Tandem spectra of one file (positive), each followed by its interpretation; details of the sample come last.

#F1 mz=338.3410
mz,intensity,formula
81.0700,73,C6H9+
83.0857,93,C6H11+
95.0855,80,C7H11+
97.1013,100,C7H13+
107.0856,45,C8H11+
109.1015,64,C8H13+
121.1013,45,C9H13+
123.1167,58,C9H15+
135.1166,49,C10H15+
149.1327,43,C11H17+
184.8884,57,
303.3041,36,C22H39+
321.3150,48,C22H41O+
338.3421,92,precursor
Identity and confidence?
The ion is C22H44NO+. RT = 11.5 min

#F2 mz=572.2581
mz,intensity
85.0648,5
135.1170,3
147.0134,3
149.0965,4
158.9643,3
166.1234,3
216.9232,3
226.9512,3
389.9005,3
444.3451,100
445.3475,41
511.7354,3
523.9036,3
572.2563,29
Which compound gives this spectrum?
Unknown. RT = 11.8 min

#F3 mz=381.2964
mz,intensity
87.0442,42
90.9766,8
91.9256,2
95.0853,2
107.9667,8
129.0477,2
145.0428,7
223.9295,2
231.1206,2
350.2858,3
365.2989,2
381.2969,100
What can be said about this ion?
No confident match or formula. RT = 11.8 min

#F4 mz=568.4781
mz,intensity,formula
85.1014,27,C6H13+
89.0598,100,
90.0550,29,
90.9767,42,
97.1012,15,C7H13+
129.9876,23,
133.0861,75,
158.9639,41,
177.1126,18,
186.1492,25,C10H20NO2+
226.9513,52,
227.9547,14,
228.9554,16,
405.2973,19,
Best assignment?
The ion is C30H66NO8+. RT = 11.9 min

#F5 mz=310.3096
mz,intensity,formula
81.0701,33,C6H9+
83.0857,62,C6H11+
90.9767,34,
95.0856,34,C7H11+
97.1013,61,C7H13+
107.9669,33,
109.1012,30,C8H13+
111.1168,28,C8H15+
121.1012,28,C9H13+
135.1169,27,C10H15+
270.2791,43,C17H36NO+
275.2727,38,C20H35+
293.2830,39,C20H37O+
310.3092,100,precursor
What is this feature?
The ion is C20H40NO+. RT = 11.9 min

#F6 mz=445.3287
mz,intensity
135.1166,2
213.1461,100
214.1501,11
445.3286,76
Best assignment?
Not annotated. RT = 11.9 min

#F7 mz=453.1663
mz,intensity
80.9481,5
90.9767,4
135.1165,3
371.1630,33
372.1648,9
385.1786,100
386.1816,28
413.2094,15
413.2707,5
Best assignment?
No annotation. RT = 12.0 min

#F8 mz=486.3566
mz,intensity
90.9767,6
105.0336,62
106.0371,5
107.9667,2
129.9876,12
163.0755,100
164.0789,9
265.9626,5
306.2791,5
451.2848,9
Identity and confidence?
No annotation. RT = 12.0 min

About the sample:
Source given for the study: environmental samples
Acquired on: Q Exactive
Preparation in this study: Seawater extracted on PPL solid-phase cartridges, eluted with methanol; LC-MS/MS in positive mode on a Q Exactive.
Method: positive mode
Extract: PPL solid-phase extraction
Material: seawater dissolved organic matter
Project: Marine DOM Hawaii K-Bay Survey
Accession: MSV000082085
